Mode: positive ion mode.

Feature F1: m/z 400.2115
very strong: 382.2014 [C23H28NO4+]. strong: 91.0547 [C7H7+] 107.0859 [C8H11+] 109.0651 [C7H9O+] 131.0856 [C10H11+] 135.0805 [C9H11O+] 149.0962 [C10H13O+] 155.0855 [C12H11+] 400.2151 [C23H30NO5+ precursor]. medium: 105.0702 [C8H9+].
The ion is C23H30NO5+. RT = 9.5 min

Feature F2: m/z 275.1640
very strong: 119.0857 [C9H11+] 215.1430 [C15H19O+] 243.1378 [C16H19O2+]. strong: 91.0547 [C7H7+] 95.0860 [C7H11+] 105.0702 [C8H9+] 131.0856 [C10H11+] 133.1012 [C10H13+] 161.0961 [C11H13O+] 275.1639 [C17H23O3+ precursor].
The ion is C17H23O3+. RT = 9.9 min

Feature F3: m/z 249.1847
very strong: 137.0597 [C8H9O2+]. strong: 81.0705 [C6H9+] 175.1117 [C12H15O+] 189.1273 [C13H17O+] 249.1850 [C16H25O2+ precursor]. medium: 119.0857 [C9H11+] 147.1168 [C11H15+] 161.0960 [C11H13O+] 171.1168 [C13H15+] 217.1223.
The ion is C16H25O2+. RT = 9.9 min

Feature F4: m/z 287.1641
very strong: 161.0598 [C10H9O2+] 287.1645 [C18H23O3+ precursor]. strong: 245.1536 [C16H21O2+]. medium: 107.0859 [C8H11+] 115.0757 [C6H11O2+] 131.0857 [C10H11+] 145.1013 [C11H13+] 159.1169 [C12H15+] 177.1274 [C12H17O+] 237.1468.
The ion is C18H23O3+. RT = 9.7 min

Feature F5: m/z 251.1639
very strong: 191.1430 [C13H19O+] 219.1378 [C14H19O2+] 251.1640 [C15H23O3+ precursor]. strong: 107.0858 [C8H11+] 131.0856 [C10H11+] 135.0805 [C9H11O+] 159.1168 [C12H15+] 173.1325 [C13H17+]. medium: 177.1273 [C12H17O+] 233.1534 [C15H21O2+].
The ion is C15H23O3+. RT = 9.3 min

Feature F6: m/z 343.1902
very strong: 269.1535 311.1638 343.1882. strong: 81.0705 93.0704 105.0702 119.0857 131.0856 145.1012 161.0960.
Unknown. RT = 10.0 min

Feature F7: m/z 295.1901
very strong: 137.0597 [C8H9O2+]. strong: 277.1799 [C17H25O3+] 295.1903 [C17H27O4+ precursor]. medium: 81.0705 [C6H9+] 109.0651 [C7H9O+] 111.0444 [C6H7O2+] 161.0960 [C11H13O+] 175.1117 [C12H15O+] 231.1741 [C16H23O+] 249.1848 [C16H25O2+].
Likely formula C17H26O4 ([M+H]+, ion C17H27O4+). RT = 9.1 min

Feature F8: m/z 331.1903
very strong: 81.0705 [C6H9+] 91.0547 [C7H7+] 93.0704 [C7H9+] 105.0702 [C8H9+] 117.0701 [C9H9+] 129.0699 [C10H9+] 131.0856 [C10H11+] 143.0856 [C11H11+] 145.1012 [C11H13+] 157.1012 [C12H13+].
The ion is C20H27O4+. RT = 9.7 min

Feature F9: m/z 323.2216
very strong: 137.0597 [C8H9O2+]. strong: 305.2112 [C19H29O3+]. medium: 81.0705 [C6H9+] 95.0860 [C7H11+] 111.0444 [C6H7O2+] 147.1168 [C11H15+] 161.0961 [C11H13O+] 259.2056 [C18H27O+] 277.2164 [C18H29O2+] 323.2215 [C19H31O4+ precursor].
Likely formula C19H30O4 ([M+H]+, ion C19H31O4+). RT = 9.7 min

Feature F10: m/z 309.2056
very strong: 137.0596 [C8H9O2+]. strong: 277.1796 [C17H25O3+] 295.1901 [C17H27O4+]. medium: 81.0704 [C6H9+] 111.0443 [C6H7O2+] 147.1167 [C11H15+] 161.0960 [C11H13O+] 203.1793 [C15H23+] 231.1741 [C16H23O+] 249.1847 [C16H25O2+].
The ion is C18H29O4+. RT = 10.1 min

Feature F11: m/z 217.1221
very strong: 171.1167 [C13H15+] 217.1223 [C14H17O2+ precursor]. strong: 95.0496 [C6H7O+] 143.0855 [C11H11+] 156.0933 [C12H12+•] 199.1117 [C14H15O+] 202.0987 [C13H14O2+•]. medium: 129.0699 [C10H9+] 157.1011 [C12H13+] 159.0804 [C11H11O+].
The ion is C14H17O2+. RT = 10.2 min

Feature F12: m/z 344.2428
very strong: 137.0596 [C8H9O2+] 277.1796 [C17H25O3+] 295.1902 [C17H27O4+]. medium: 81.0704 [C6H9+] 111.0443 [C6H7O2+] 161.0960 [C11H13O+] 203.1793 [C15H23+] 231.1741 [C16H23O+] 249.1847 [C16H25O2+] 309.2061 [C18H29O4+].
The ion is C18H34NO5+. RT = 10.1 min

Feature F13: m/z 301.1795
very strong: 79.0548 [C6H7+] 81.0705 [C6H9+] 91.0547 [C7H7+] 93.0704 [C7H9+] 105.0702 [C8H9+] 117.0701 [C9H9+] 131.0856 [C10H11+] 145.1012 [C11H13+] 227.1429 [C16H19O+] 301.1798 [C19H25O3+ precursor].
The ion is C19H25O3+. RT = 9.3 min

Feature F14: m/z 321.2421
very strong: 303.2314 [C20H31O2+]. medium: 81.0704 [C6H9+] 107.0858 [C8H11+] 119.0857 [C9H11+] 133.1012 [C10H13+] 135.1168 [C10H15+] 147.1167 [C11H15+] 149.0961 [C10H13O+] 163.1116 [C11H15O+] 275.2367 [C19H31O+].
Likely formula C20H32O3 ([M+H]+, ion C20H33O3+). RT = 9.5 min.
Candidates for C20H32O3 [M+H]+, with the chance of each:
0.41 12,15-Epoxy-13,14-dimethyloctadeca-12,14,16-trienoic acid, CC=Cc1oc(CCCCCCCCCCC(=O)O)c(C)c1C
0.06 6-Oxocativic acid, CC1=CC(=O)C2C(C)(C)CCCC2(C)C1CCC(C)CC(=O)O
0.53 something else

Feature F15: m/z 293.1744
very strong: 109.1015 [C8H13+] 119.0858 [C9H11+] 121.1014 [C9H13+] 145.1012 [C11H13+] 233.1534 [C15H21O2+] 275.1645 [C17H23O3+] 293.1738 [C17H25O4+ precursor]. strong: 81.0705 [C6H9+] 173.1325 [C13H17+] 215.1430 [C15H19O+].
Formula only (level 4): ion C17H25O4+; adduct uncertain. RT = 9.2 min

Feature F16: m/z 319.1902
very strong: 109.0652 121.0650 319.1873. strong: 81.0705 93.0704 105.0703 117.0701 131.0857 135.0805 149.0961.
No annotation. RT = 10.0 min

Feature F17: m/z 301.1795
very strong: 91.0547 [C7H7+] 105.0702 [C8H9+] 117.0701 [C9H9+] 131.0856 [C10H11+] 145.1012 [C11H13+]. strong: 81.0705 [C6H9+] 93.0704 [C7H9+] 119.0857 [C9H11+] 159.1168 [C12H15+] 301.1794 [C19H25O3+ precursor].
The ion is C19H25O3+. RT = 10.0 min

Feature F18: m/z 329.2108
very strong: 81.0705 [C6H9+] 91.0547 [C7H7+] 93.0704 [C7H9+] 95.0860 [C7H11+] 105.0702 [C8H9+] 107.0859 [C8H11+] 131.0856 [C10H11+] 329.2114 [C21H29O3+ precursor]. strong: 119.0857 [C9H11+] 145.1012 [C11H13+].
The ion is C21H29O3+. RT = 10.2 min

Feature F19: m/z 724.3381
very strong: 155.0703 [C8H11O3+]. medium: 87.0446 [C4H7O2+] 173.0810 [C8H13O4+] 241.1070 [C12H17O5+] 259.1169 [C12H19O6+] 345.1545 [C16H25O8+]. weak: 105.0551 191.0915 [C8H15O5+] 277.1283 [C12H21O7+] 431.1909.
Likely formula C32H50O17 ([M+NH4]+, ion C32H54NO17+). Likely class: Carboxylic acids and derivatives. RT = 9.3 min.
Candidates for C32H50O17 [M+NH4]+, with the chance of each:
0.24 CC(O)CC(=O)OC(C)CC(=O)OC(C)CC(=O)OC(C)CC(=O)OC(C)CC(=O)OC(C)CC(=O)OC(C)CC(=O)OC(C)CC(=O)O (in silico)
0.76 something else

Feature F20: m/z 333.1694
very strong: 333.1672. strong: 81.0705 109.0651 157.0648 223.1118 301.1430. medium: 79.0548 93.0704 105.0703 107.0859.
No confident match or formula. RT = 9.2 min

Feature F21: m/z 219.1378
very strong: 219.1380 [C14H19O2+ precursor]. medium: 117.0701 [C9H9+] 131.0857 [C10H11+] 145.0648 [C10H9O+] 145.1012 [C11H13+] 159.0806 [C11H11O+] 159.1168 [C12H15+] 177.0911 [C11H13O2+] 187.1118 [C13H15O+] 204.1145 [C13H16O2+•].
The ion is C14H19O2+. RT = 9.4 min

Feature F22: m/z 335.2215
very strong: 261.1849 [C17H25O2+]. strong: 81.0705 [C6H9+] 109.0651 [C7H9O+]. medium: 79.0548 [C6H7+] 91.0547 [C7H7+] 93.0704 [C7H9+] 95.0860 [C7H11+] 105.0703 [C8H9+] 119.0858 [C9H11+] 165.0910 [C10H13O2+].
Likely formula C20H30O4 ([M+H]+, ion C20H31O4+). RT = 9.6 min

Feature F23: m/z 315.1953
very strong: 185.0596 [C12H9O2+]. strong: 143.0491 [C10H7O+] 149.0961 [C10H13O+] 157.0647 [C11H9O+] 159.0804 [C11H11O+] 199.0752 [C13H11O2+] 241.1221 [C16H17O2+] 259.0963. medium: 153.0546 [C8H9O3+] 217.0858 [C13H13O3+].
The ion is C20H27O3+. RT = 9.8 min

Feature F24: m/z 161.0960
very strong: 161.0961 [C11H13O+ precursor]. strong: 105.0703 [C8H9+]. medium: 91.0548 [C7H7+] 133.1013 [C10H13+] 146.0727 [C10H10O+•]. weak: 93.0704 [C7H9+] 119.0857 [C9H11+] 121.0650 [C8H9O+] 131.0857 [C10H11+] 133.0650.
Level 3: related to the [M+H]+ ion of 4-Phenyl-3-buten-2-one, CC(=O)C=Cc1ccccc1, with +CH2 (+14.0157 Da). Formula C11H12O, [M+H]+. Likely change: one more CH2 (methylated form or homolog). The scaffold is a hypothesis. RT = 10.3 min

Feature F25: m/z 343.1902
very strong: 81.0705 [C6H9+] 95.0860 [C7H11+] 343.1890 [C21H27O4+ precursor]. strong: 91.0547 [C7H7+] 93.0704 [C7H9+] 121.1014 [C9H13+] 131.0857 [C10H11+] 145.1012 [C11H13+] 269.1535 [C18H21O2+] 311.1634.
The ion is C21H27O4+. RT = 9.4 min

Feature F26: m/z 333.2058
very strong: 105.0702 [C8H9+] 107.0495 [C7H7O+] 119.0857 [C9H11+] 131.0856 [C10H11+] 133.1012 [C10H13+] 173.0960 [C12H13O+] 269.1534 [C18H21O2+]. strong: 91.0547 [C7H7+] 227.1428 [C16H19O+] 301.1797 [C19H25O3+].
The ion is C20H29O4+. RT = 9.9 min

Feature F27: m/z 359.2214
very strong: 79.0548 [C6H7+] 81.0705 [C6H9+] 91.0547 [C7H7+] 93.0704 [C7H9+] 105.0702 [C8H9+] 119.0857 [C9H11+] 131.0856 [C10H11+] 133.1013 [C10H13+] 145.1012 [C11H13+] 359.2220 [C22H31O4+ precursor].
Likely formula C22H30O4 ([M+H]+, ion C22H31O4+). RT = 9.1 min.
Candidates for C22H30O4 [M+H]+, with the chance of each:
0.23 Canrenoic acid, CC12CCC(=O)C=C1C=CC1C2CCC2(C)C1CCC2(O)CCC(=O)O
0.04 13-epi-13-J4-NeuroP, CCC1C(=O)C=CC1C=CC(O)CC=CCC=CCC=CCCC(=O)O
0.73 something else

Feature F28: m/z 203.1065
very strong: 161.0960 [C11H13O+]. strong: 203.1066 [C13H15O2+ precursor]. medium: 105.0702 [C8H9+] 133.1013 [C10H13+] 175.1117 [C12H15O+]. weak: 91.0547 117.0701 119.0857 121.0650 147.0804.
The ion is C13H15O2+. RT = 10.3 min

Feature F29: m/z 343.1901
very strong: 269.1535 [C18H21O2+] 311.1640 [C20H23O3+] 343.1890 [C21H27O4+ precursor]. strong: 81.0705 [C6H9+] 91.0547 [C7H7+] 93.0704 [C7H9+] 105.0702 [C8H9+] 119.0857 [C9H11+] 131.0856 [C10H11+] 145.1012 [C11H13+].
The ion is C21H27O4+. RT = 10.2 min

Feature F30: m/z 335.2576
very strong: 303.2314 [C20H31O2+]. strong: 275.2366 [C19H31O+]. medium: 81.0704 [C6H9+] 89.0602 109.1015 [C8H13+] 133.1013 [C10H13+] 135.1168 [C10H15+] 147.1167 [C11H15+] 163.1116 [C11H15O+] 335.2578 [C21H35O3+ precursor].
Likely formula C21H34O3 ([M+H]+, ion C21H35O3+). RT = 10.2 min

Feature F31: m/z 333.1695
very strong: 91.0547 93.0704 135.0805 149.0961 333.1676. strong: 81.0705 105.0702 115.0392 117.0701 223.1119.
No confident match or formula. RT = 9.3 min

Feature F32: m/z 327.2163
very strong: 137.0596 [C8H9O2+] 277.1795 [C17H25O3+]. strong: 295.1901 [C17H27O4+]. medium: 81.0704 [C6H9+] 111.0442 [C6H7O2+] 147.1167 [C11H15+] 161.0959 [C11H13O+] 203.1792 [C15H23+] 231.1740 [C16H23O+] 249.1846 [C16H25O2+].
The ion is C18H31O5+. RT = 9.9 min

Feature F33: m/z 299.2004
very strong: 299.2006 [C20H27O2+ precursor]. strong: 91.0547 [C7H7+] 93.0704 [C7H9+] 95.0860 [C7H11+] 105.0702 [C8H9+] 107.0859 [C8H11+] 129.0700 [C10H9+] 143.0856 [C11H11+] 157.1012 [C12H13+] 171.1168 [C13H15+].
The ion is C20H27O2+. RT = 9.7 min

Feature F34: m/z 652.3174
very strong: 83.0498 [C5H7O+] 155.0703 [C8H11O3+]. strong: 87.0446 [C4H7O2+]. medium: 101.0602 [C5H9O2+] 169.0861 [C9H13O3+] 173.0812 [C8H13O4+] 241.1065 [C12H17O5+] 259.1174 [C12H19O6+] 273.1330 [C13H21O6+] 345.1546 [C16H25O8+].
Likely formula C29H46O15 ([M+NH4]+, ion C29H50NO15+). Likely class: Carboxylic acids and derivatives. RT = 9.2 min

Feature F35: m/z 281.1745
very strong: 137.0597 [C8H9O2+] 221.1534 [C14H21O2+]. strong: 109.1015 [C8H13+] 139.0753 [C8H11O2+] 189.1273 [C13H17O+] 203.1430 [C14H19O+] 249.1484 [C15H21O3+] 267.1589 [C15H23O4+]. medium: 95.0860 [C7H11+] 165.0910 [C10H13O2+].
Likely formula C16H24O4 ([M+H]+, ion C16H25O4+). RT = 9.1 min

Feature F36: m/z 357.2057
very strong: 79.0548 [C6H7+] 81.0705 [C6H9+] 91.0547 [C7H7+] 93.0704 [C7H9+] 105.0702 [C8H9+] 109.1015 [C8H13+] 117.0701 [C9H9+] 131.0856 [C10H11+] 143.0856 [C11H11+] 357.2049 [C22H29O4+ precursor].
The ion is C22H29O4+. RT = 9.4 min

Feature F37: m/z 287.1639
very strong: 173.0961 [C12H13O+]. strong: 81.0705 [C6H9+] 91.0547 [C7H7+] 93.0704 [C7H9+] 105.0703 [C8H9+] 117.0702 [C9H9+] 129.0700 [C10H9+] 131.0857 [C10H11+] 145.1012 [C11H13+] 287.1640 [C18H23O3+ precursor].
The ion is C18H23O3+. RT = 9.3 min

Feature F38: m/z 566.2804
very strong: 155.0703 [C8H11O3+]. strong: 87.0446 [C4H7O2+]. medium: 101.0601 [C5H9O2+] 119.0705 [C5H11O3+] 173.0810 [C8H13O4+] 205.1069 [C9H17O5+] 241.1066 [C12H17O5+] 259.1174 [C12H19O6+] 291.1437 [C13H23O7+] 345.1542 [C16H25O8+].
Likely formula C25H40O13 ([M+NH4]+, ion C25H44NO13+). Likely class: Carboxylic acids and derivatives. RT = 9.3 min.
Candidates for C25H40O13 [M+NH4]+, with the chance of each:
0.16 COC(=O)CC(C)OC(=O)CC(C)OC(=O)CC(C)OC(=O)CC(C)OC(=O)CC(C)OC(=O)CC(C)O (in silico)
0.84 something else

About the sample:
Source given for the study: environmental samples
Mass spectrometer: Q Exactive
Sample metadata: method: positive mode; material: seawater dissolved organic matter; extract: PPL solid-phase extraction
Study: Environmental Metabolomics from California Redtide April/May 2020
